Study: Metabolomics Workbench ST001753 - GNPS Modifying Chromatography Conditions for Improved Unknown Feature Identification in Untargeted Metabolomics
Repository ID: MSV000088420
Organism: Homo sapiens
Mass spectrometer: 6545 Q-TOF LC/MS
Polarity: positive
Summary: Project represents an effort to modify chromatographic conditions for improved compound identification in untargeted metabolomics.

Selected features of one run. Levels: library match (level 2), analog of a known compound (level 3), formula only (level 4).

{"title": "F1", "precursorCharge": "1+", "precursor": 228.1949, "retentionTimeS": 1197, "productMz": [67.054, 95.086, 81.070, 108.043, 175.147, 109.100, 96.088, 147.118, 111.079, 172.039], "relInt": [1000, 695, 523, 459, 380, 214, 203, 202, 196, 165], "annotation": ["C5H7+ loss of C8H19NO2", "C7H11+ loss of C6H15NO2", "C6H9+ loss of C7H17NO2", "", "", "", "", "C11H15+ loss of C2H11NO2", "", ""]}
ID: Composition C13H26NO2+; not identified further. Confidence 1.00.

{"title": "F2", "precursorCharge": "1+", "precursor": 283.1740, "retentionTimeS": 1203, "productMz": [45.034, 89.059, 177.087, 81.070, 59.061, 266.109, 133.087, 114.125, 129.067, 43.054], "relInt": [1000, 768, 144, 128, 93, 88, 84, 76, 73, 67], "annotation": ["C2H5O+", "C4H9O2+ loss of C8H18O5", "", "C6H9+", "", "", "", "", "", "C3H7+"]}
ID: [M+H]+ of C12H26O7: Hexaethylene glycol, OCCOCCOCCOCCOCCOCCO, or an isomer much like it. Class: Organooxygen compounds. Confidence 0.93.
Chance of each structure for C12H26O7 [M+H]+: Hexaethylene glycol, OCCOCCOCCOCCOCCOCCO, p=47%; none of these, p=53%

{"title": "F3", "precursorCharge": "1+", "precursor": 230.1391, "retentionTimeS": 1205, "productMz": [230.139, 124.086, 82.065, 44.050, 149.081, 107.058, 66.035, 85.102, 189.112, 43.054], "relInt": [1000, 430, 270, 122, 89, 88, 74, 69, 63, 57], "annotation": ["C12H16N5+ precursor", "C6H10N3+ loss of C6H6N2", "C5H8N+ loss of C7H8N4", "C2H6N+ loss of C10H10N4", "", "", "C4H4N+ loss of C8H12N4", "C6H13+ loss of C6H3N5", "", "C3H7+ loss of C9H9N5"]}
ID: Composition C12H16N5+; not identified further. Class: Diazines. Confidence 0.94.

{"title": "F4", "precursorCharge": "1+", "precursor": 124.0866, "retentionTimeS": 1213, "productMz": [124.086, 83.061, 42.034, 77.039, 66.034, 107.072, 107.058, 80.058, 106.063], "relInt": [1000, 973, 523, 316, 232, 129, 126, 109, 67], "annotation": ["C6H10N3+ precursor", "C4H7N2+ loss of C2H3N", "C2H4N+ loss of C4H6N2", "", "C4H4N+ loss of C2H6N2", "", "", "", ""]}
ID: Composition C6H10N3+; not identified further. Confidence 1.00.

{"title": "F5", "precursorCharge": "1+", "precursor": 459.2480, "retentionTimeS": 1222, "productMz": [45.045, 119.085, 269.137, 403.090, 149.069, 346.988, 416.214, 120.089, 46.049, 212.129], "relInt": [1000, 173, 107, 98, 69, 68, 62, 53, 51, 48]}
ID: Unassigned.

{"title": "F6", "precursorCharge": "1+", "precursor": 138.0910, "retentionTimeS": 1227, "productMz": [138.090, 121.089, 110.072, 43.018, 95.074, 122.060, 120.081, 94.064, 77.037, 108.078], "relInt": [1000, 777, 119, 92, 88, 72, 66, 51, 47, 32], "annotation": ["C8H12NO+ precursor", "C8H11N+•", "", "C2H3O+ loss of C6H9N", "", "C7H8NO+ loss of CH4", "C8H10N+ loss of H2O", "C6H8N+ loss of C2H4O", "", ""]}
ID: Composition C8H12NO+; not identified further. Confidence 0.99.
Chance of each structure: 2,4,6-Trimethylpyridine 1-oxide, Cc1cc(C)[n+]([O-])c(C)c1 as [M+H]+, p=17%; 1-hydroxy-3,4,5-trimethylpyridin-1-ium, Cc1c[n+](O)cc(C)c1C as [M]+, p=9%; 1-hydroxy-2,3,4-trimethylpyridin-1-ium, Cc1cc[n+](O)c(C)c1C as [M]+, p=9%; 1-hydroxy-2,3,6-trimethylpyridin-1-ium, Cc1ccc(C)[n+](O)c1C as [M]+, p=8%; 2,4,5-trimethyl-1-oxidopyridin-1-ium, Cc1cc(C)[n+]([O-])cc1C as [M+H]+, p=4%; none of these, p=53%

{"title": "F7", "precursorCharge": "1+", "precursor": 228.1949, "retentionTimeS": 1229, "productMz": [95.085, 109.099, 83.086, 85.065, 97.101, 67.054, 91.054, 123.117, 81.071, 84.086], "relInt": [1000, 629, 502, 396, 374, 359, 347, 296, 288, 181], "annotation": ["C7H11+ loss of C6H15NO2", "", "C6H11+ loss of C7H15NO2", "C5H9O+ loss of C8H17NO", "C7H13+ loss of C6H13NO2", "C5H7+ loss of C8H19NO2", "C7H7+ loss of C6H19NO2", "C9H15+ loss of C4H11NO2", "C6H9+ loss of C7H17NO2", ""]}
ID: Composition C13H26NO2+; not identified further. Confidence 1.00.

{"title": "F8", "precursorCharge": "1+", "precursor": 228.1949, "retentionTimeS": 1231, "productMz": [95.085, 55.054, 83.086, 69.069, 81.070, 107.085, 151.110, 97.100, 57.071, 147.116], "relInt": [1000, 657, 446, 442, 441, 362, 292, 262, 249, 211], "annotation": ["C7H11+ loss of C6H15NO2", "C4H7+ loss of C9H19NO2", "C6H11+ loss of C7H15NO2", "C5H9+ loss of C8H17NO2", "C6H9+ loss of C7H17NO2", "C8H11+ loss of C5H15NO2", "", "C7H13+ loss of C6H13NO2", "C4H9+ loss of C9H17NO2", "C11H15+ loss of C2H11NO2"]}
ID: Composition C13H26NO2+; not identified further. Confidence 1.00.

{"title": "F9", "precursorCharge": "1+", "precursor": 283.1740, "retentionTimeS": 1234, "productMz": [45.034, 89.059, 177.089, 86.105, 221.070, 81.069, 97.065, 133.082, 199.100, 107.086], "relInt": [1000, 906, 174, 101, 80, 66, 61, 60, 59, 56], "annotation": ["C2H5O+", "C4H9O2+ loss of C8H18O5", "", "", "", "C6H9+", "C6H9O+ loss of C6H18O6", "", "", "C8H11+ loss of C4H16O7"]}
ID: [M+H]+ of C12H26O7: Hexaethylene glycol, OCCOCCOCCOCCOCCOCCO, or an isomer much like it. Class: Organooxygen compounds. Confidence 0.93.
Chance of each structure for C12H26O7 [M+H]+: Hexaethylene glycol, OCCOCCOCCOCCOCCOCCO, p=47%; none of these, p=53%

{"title": "F10", "precursorCharge": "1+", "precursor": 230.1391, "retentionTimeS": 1237, "productMz": [230.139, 124.086, 82.066, 107.059, 149.083, 148.085, 42.034, 95.085, 184.165, 62.061], "relInt": [1000, 330, 174, 103, 94, 75, 71, 63, 61, 43], "annotation": ["C12H16N5+ precursor", "C6H10N3+ loss of C6H6N2", "C5H8N+ loss of C7H8N4", "C6H7N2+ loss of C6H9N3", "C7H9N4+ loss of C5H7N", "", "C2H4N+ loss of C10H12N4", "C7H11+ loss of C5H5N5", "", ""]}
ID: Composition C12H16N5+; not identified further. Class: Diazines. Confidence 0.94.

{"title": "F11", "precursorCharge": "1+", "precursor": 124.0866, "retentionTimeS": 1247, "productMz": [124.087, 42.034, 83.060, 107.060, 66.035, 96.045, 69.045, 106.063, 55.053], "relInt": [1000, 684, 540, 150, 136, 117, 60, 40, 27], "annotation": ["C6H10N3+ precursor", "C2H4N+ loss of C4H6N2", "C4H7N2+ loss of C2H3N", "C6H7N2+ loss of NH3", "C4H4N+ loss of C2H6N2", "", "C3H5N2+ loss of C3H5N", "", ""]}
ID: Composition C6H10N3+; not identified further. Confidence 1.00.

{"title": "F12", "precursorCharge": "1+", "precursor": 124.0866, "retentionTimeS": 1250, "productMz": [124.086, 83.061, 42.034, 107.061, 106.065, 55.054, 77.037, 94.027, 66.034, 81.069], "relInt": [1000, 592, 349, 176, 127, 79, 72, 65, 60, 55], "annotation": ["C6H10N3+ precursor", "C4H7N2+ loss of C2H3N", "C2H4N+ loss of C4H6N2", "C6H7N2+ loss of NH3", "", "C4H7+ loss of C2H3N3", "", "", "C4H4N+ loss of C2H6N2", ""]}
ID: Composition C6H10N3+; not identified further. Confidence 1.00.

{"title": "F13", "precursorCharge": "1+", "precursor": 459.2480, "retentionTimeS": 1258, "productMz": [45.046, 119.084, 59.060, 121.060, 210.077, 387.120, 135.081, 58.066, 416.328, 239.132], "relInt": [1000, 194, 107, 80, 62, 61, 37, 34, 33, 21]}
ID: Unknown.

{"title": "F14", "precursorCharge": "1+", "precursor": 138.0910, "retentionTimeS": 1261, "productMz": [121.088, 138.090, 93.069, 67.055, 44.050, 68.057, 121.065, 95.073, 68.014, 123.089], "relInt": [1000, 674, 102, 89, 63, 55, 52, 51, 47, 45], "annotation": ["C8H11N+•", "C8H12NO+ precursor", "C7H9+ loss of CH3NO", "", "C2H6N+ loss of C6H6O", "", "C8H9O+ loss of NH3", "", "", ""]}
ID: Composition C8H12NO+; not identified further. Confidence 0.99.
Chance of each structure: 1-hydroxy-2,3,4-trimethylpyridin-1-ium, Cc1cc[n+](O)c(C)c1C as [M]+, p=10%; 1-hydroxy-3,4,5-trimethylpyridin-1-ium, Cc1c[n+](O)cc(C)c1C as [M]+, p=10%; 1-hydroxy-2,3,6-trimethylpyridin-1-ium, Cc1ccc(C)[n+](O)c1C as [M]+, p=10%; CC1=CCC(C=NO)=CC1 as [M+H]+, p=6%; C=C1C=C[N+]2([O-])CCCC12 as [M+H]+ (in silico), p=3%; none of these, p=61%

{"title": "F15", "precursorCharge": "1+", "precursor": 228.1949, "retentionTimeS": 1262, "productMz": [95.085, 67.055, 83.086, 69.070, 81.070, 109.102, 97.100, 79.054, 135.116, 57.070], "relInt": [1000, 690, 445, 417, 225, 220, 210, 197, 135, 98], "annotation": ["C7H11+ loss of C6H15NO2", "C5H7+ loss of C8H19NO2", "C6H11+ loss of C7H15NO2", "C5H9+ loss of C8H17NO2", "C6H9+ loss of C7H17NO2", "C8H13+ loss of C5H13NO2", "C7H13+ loss of C6H13NO2", "C6H7+ loss of C7H19NO2", "C10H15+ loss of C3H11NO2", "C4H9+ loss of C9H17NO2"]}
ID: Composition C13H26NO2+; not identified further. Confidence 1.00.

{"title": "F16", "precursorCharge": "1+", "precursor": 118.1224, "retentionTimeS": 1263, "productMz": [44.050, 59.074, 45.034, 58.065, 72.081, 100.111, 118.122, 74.097, 46.066, 60.046], "relInt": [1000, 761, 719, 688, 688, 589, 272, 94, 81, 64], "annotation": ["C2H6N+ loss of C4H10O", "", "C2H5O+ loss of C4H11N", "C3H8N+ loss of C3H8O", "C4H10N+ loss of C2H6O", "C6H14N+ loss of H2O", "C6H16NO+ precursor", "C4H12N+ loss of C2H4O", "C2H8N+ loss of C4H8O", ""]}
ID: Neutral formula C6H15NO ([M+H]+); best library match N,N-Diethylethanolamine, SMILES CCN(CC)CCO. Stereochemistry is not determined. Belongs to Organic nitrogen compounds / Organonitrogen compounds.

{"title": "F17", "precursorCharge": "1+", "precursor": 228.1949, "retentionTimeS": 1264, "productMz": [95.085, 81.070, 67.054, 109.102, 55.055, 93.069, 107.086, 86.060, 43.054, 83.086], "relInt": [1000, 605, 588, 459, 355, 327, 166, 147, 141, 133], "annotation": ["C7H11+ loss of C6H15NO2", "C6H9+ loss of C7H17NO2", "C5H7+ loss of C8H19NO2", "C8H13+ loss of C5H13NO2", "C4H7+ loss of C9H19NO2", "", "C8H11+ loss of C5H15NO2", "C4H8NO+ loss of C9H18O", "C3H7+ loss of C10H19NO2", "C6H11+ loss of C7H15NO2"]}
ID: Composition C13H26NO2+; not identified further. Confidence 1.00.

{"title": "F18", "precursorCharge": "1+", "precursor": 118.1224, "retentionTimeS": 1265, "productMz": [72.081, 45.034, 59.073, 44.050, 58.065, 100.112, 74.097, 118.120, 46.065, 42.034], "relInt": [1000, 795, 792, 705, 668, 482, 187, 127, 113, 31], "annotation": ["C4H10N+ loss of C2H6O", "C2H5O+ loss of C4H11N", "", "C2H6N+ loss of C4H10O", "C3H8N+ loss of C3H8O", "C6H14N+ loss of H2O", "C4H12N+ loss of C2H4O", "", "C2H8N+ loss of C4H8O", ""]}
ID: Level 2: N,N-Diethylethanolamine | C6H15NO | [M+H]+ | CCN(CC)CCO. Class: Organonitrogen compounds.

{"title": "F19", "precursorCharge": "1+", "precursor": 283.1740, "retentionTimeS": 1266, "productMz": [45.034, 89.059, 177.084, 135.116, 83.087, 100.078, 125.058, 239.113, 57.033, 227.086], "relInt": [1000, 684, 138, 134, 83, 80, 69, 66, 58, 54], "annotation": ["C2H5O+", "C4H9O2+ loss of C8H18O5", "", "C10H15+ loss of C2H12O7", "C6H11+", "", "", "C9H19O7+ loss of C3H8", "C3H5O+", ""]}
ID: [M+H]+ of C12H26O7: Hexaethylene glycol, OCCOCCOCCOCCOCCOCCO, or an isomer much like it. Class: Organooxygen compounds. Confidence 0.92.
Chance of each structure for C12H26O7 [M+H]+: Hexaethylene glycol, OCCOCCOCCOCCOCCOCCO, p=46%; none of these, p=54%

{"title": "F20", "precursorCharge": "1+", "precursor": 158.1531, "retentionTimeS": 1277, "productMz": [102.091, 46.029, 41.039, 57.069, 158.151, 121.100, 84.090], "relInt": [1000, 746, 565, 369, 320, 244, 200], "annotation": ["C5H12NO+ loss of C4H8", "CH4NO+ loss of C8H16", "C3H5+ loss of C6H15NO", "C4H9+ loss of C5H11NO", "", "", ""]}
ID: C9H20NO+; most likely C9H19NO as [M+H]+. No structure assigned. Confidence 0.97.

{"title": "F21", "precursorCharge": "1+", "precursor": 124.0866, "retentionTimeS": 1284, "productMz": [124.086, 42.034, 83.060, 56.049, 69.069, 55.053, 92.037, 66.033, 93.056, 59.061], "relInt": [1000, 914, 293, 149, 111, 97, 97, 86, 70, 67], "annotation": ["C6H10N3+ precursor", "C2H4N+ loss of C4H6N2", "C4H7N2+ loss of C2H3N", "C3H6N+ loss of C3H4N2", "C5H9+ loss of CHN3", "C4H7+ loss of C2H3N3", "C5H4N2+•", "C4H4N+ loss of C2H6N2", "", "C2H7N2+ loss of C4H3N"]}
ID: Composition C6H10N3+; not identified further. Confidence 1.00.

{"title": "F22", "precursorCharge": "1+", "precursor": 226.1792, "retentionTimeS": 1292, "productMz": [77.038, 131.086, 95.083, 180.173, 107.083, 121.099, 100.112, 100.073, 55.054, 97.100], "relInt": [1000, 983, 954, 869, 542, 519, 452, 431, 420, 410], "annotation": ["C6H5+ loss of C7H19NO2", "C10H11+ loss of C3H13NO2", "", "", "", "", "C6H14N+ loss of C7H10O2", "", "C4H7+ loss of C9H17NO2", "C7H13+ loss of C6H11NO2"]}
ID: Composition C13H24NO2+; not identified further. Confidence 0.99.

{"title": "F23", "precursorCharge": "1+", "precursor": 228.1949, "retentionTimeS": 1296, "productMz": [95.085, 81.070, 109.101, 55.055, 83.086, 97.102, 67.054, 57.071, 100.077, 44.013], "relInt": [1000, 597, 447, 373, 274, 228, 208, 194, 181, 177], "annotation": ["C7H11+ loss of C6H15NO2", "C6H9+ loss of C7H17NO2", "C8H13+ loss of C5H13NO2", "C4H7+ loss of C9H19NO2", "C6H11+ loss of C7H15NO2", "C7H13+ loss of C6H13NO2", "C5H7+ loss of C8H19NO2", "C4H9+ loss of C9H17NO2", "", "CH2NO+ loss of C12H24O"]}
ID: Composition C13H26NO2+; not identified further. Confidence 0.98.
Chance of each structure for C13H25NO2 [M+H]+: 13-aminotridec-8-enoic acid, NCCCCC=CCCCCCCC(=O)O, p=18%; none of these, p=82%

{"title": "F24", "precursorCharge": "1+", "precursor": 118.1224, "retentionTimeS": 1297, "productMz": [44.050, 72.081, 58.066, 100.112, 45.034, 59.073, 74.096, 118.121, 46.065, 90.091], "relInt": [1000, 810, 594, 498, 477, 451, 312, 182, 70, 25], "annotation": ["C2H6N+ loss of C4H10O", "C4H10N+ loss of C2H6O", "C3H8N+ loss of C3H8O", "C6H14N+ loss of H2O", "C2H5O+ loss of C4H11N", "", "C4H12N+ loss of C2H4O", "C6H16NO+ precursor", "C2H8N+ loss of C4H8O", ""]}
ID: Neutral formula C6H15NO ([M+H]+); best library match N,N-Diethylethanolamine, SMILES C(O)CN(CC)CC. A positional isomer or stereoisomer could give the same spectrum.

{"title": "F25", "precursorCharge": "1+", "precursor": 228.1949, "retentionTimeS": 1298, "productMz": [95.086, 81.070, 67.054, 55.054, 83.085, 109.101, 69.069, 101.097, 93.068, 105.070], "relInt": [1000, 747, 514, 454, 434, 427, 253, 190, 128, 124], "annotation": ["C7H11+ loss of C6H15NO2", "C6H9+ loss of C7H17NO2", "C5H7+ loss of C8H19NO2", "C4H7+ loss of C9H19NO2", "C6H11+ loss of C7H15NO2", "C8H13+ loss of C5H13NO2", "C5H9+ loss of C8H17NO2", "C6H13O+ loss of C7H13NO", "", "C8H9+ loss of C5H17NO2"]}
ID: Composition C13H26NO2+; not identified further. Confidence 1.00.

{"title": "F26", "precursorCharge": "1+", "precursor": 118.1224, "retentionTimeS": 1299, "productMz": [44.050, 72.081, 45.034, 59.073, 74.097, 118.122, 100.111, 58.065, 46.065, 86.097], "relInt": [1000, 795, 649, 542, 494, 412, 352, 295, 76, 43], "annotation": ["C2H6N+ loss of C4H10O", "C4H10N+ loss of C2H6O", "C2H5O+ loss of C4H11N", "", "C4H12N+ loss of C2H4O", "C6H16NO+ precursor", "", "C3H8N+ loss of C3H8O", "C2H8N+ loss of C4H8O", ""]}
ID: Putatively N,N-Diethylethanolamine (C6H15NO, [M+H]+): C(CO)N(CC)CC

{"title": "F27", "precursorCharge": "1+", "precursor": 283.1740, "retentionTimeS": 1300, "productMz": [45.034, 89.059, 57.070, 177.086, 100.077, 153.131, 90.065, 127.073, 83.084, 79.055], "relInt": [1000, 750, 134, 129, 92, 82, 63, 52, 37, 30], "annotation": ["C2H5O+", "C4H9O2+ loss of C8H18O5", "C4H9+", "", "", "", "", "", "", ""]}
ID: [M+H]+ of C12H26O7: Hexaethylene glycol, OCCOCCOCCOCCOCCOCCO, or an isomer much like it. Class: Organooxygen compounds. Confidence 0.93.
Chance of each structure for C12H26O7 [M+H]+: Hexaethylene glycol, OCCOCCOCCOCCOCCOCCO, p=47%; none of these, p=53%

{"title": "F28", "precursorCharge": "1+", "precursor": 344.2278, "retentionTimeS": 1306, "productMz": [89.060, 45.034, 133.087, 327.200, 45.044, 100.111, 104.987, 88.075, 83.084, 274.043], "relInt": [1000, 482, 363, 241, 169, 166, 153, 99, 91, 67], "annotation": ["C4H9O2+", "C2H5O+", "C6H13O3+", "C14H31O8+ loss of NH3", "", "", "", "", "", ""]}
ID: [M+NH4]+ of C14H30O8: heptaethylene glycol, OCCOCCOCCOCCOCCOCCOCCO, or an isomer much like it. Class: Organooxygen compounds. Confidence 0.92.
Chance of each structure for C14H30O8 [M+NH4]+: heptaethylene glycol, OCCOCCOCCOCCOCCOCCOCCO, p=46%; none of these, p=54%

{"title": "F29", "precursorCharge": "1+", "precursor": 124.0866, "retentionTimeS": 1317, "productMz": [124.086, 42.034, 83.061, 79.055, 77.039, 106.065, 109.059, 66.031, 97.040, 69.051], "relInt": [1000, 664, 650, 153, 144, 139, 119, 103, 74, 68], "annotation": ["C6H10N3+ precursor", "C2H4N+ loss of C4H6N2", "C4H7N2+ loss of C2H3N", "", "", "", "", "", "", ""]}
ID: Composition C6H10N3+; not identified further. Confidence 1.00.

{"title": "F30", "precursorCharge": "1+", "precursor": 124.0866, "retentionTimeS": 1319, "productMz": [42.035, 124.086, 83.061, 107.061, 79.053, 66.034, 55.054, 81.060, 96.044, 67.055], "relInt": [1000, 746, 449, 183, 72, 62, 56, 52, 50, 32], "annotation": ["C2H4N+ loss of C4H6N2", "C6H10N3+ precursor", "C4H7N2+ loss of C2H3N", "C6H7N2+ loss of NH3", "", "C4H4N+ loss of C2H6N2", "C4H7+ loss of C2H3N3", "", "", ""]}
ID: Composition C6H10N3+; not identified further. Confidence 1.00.
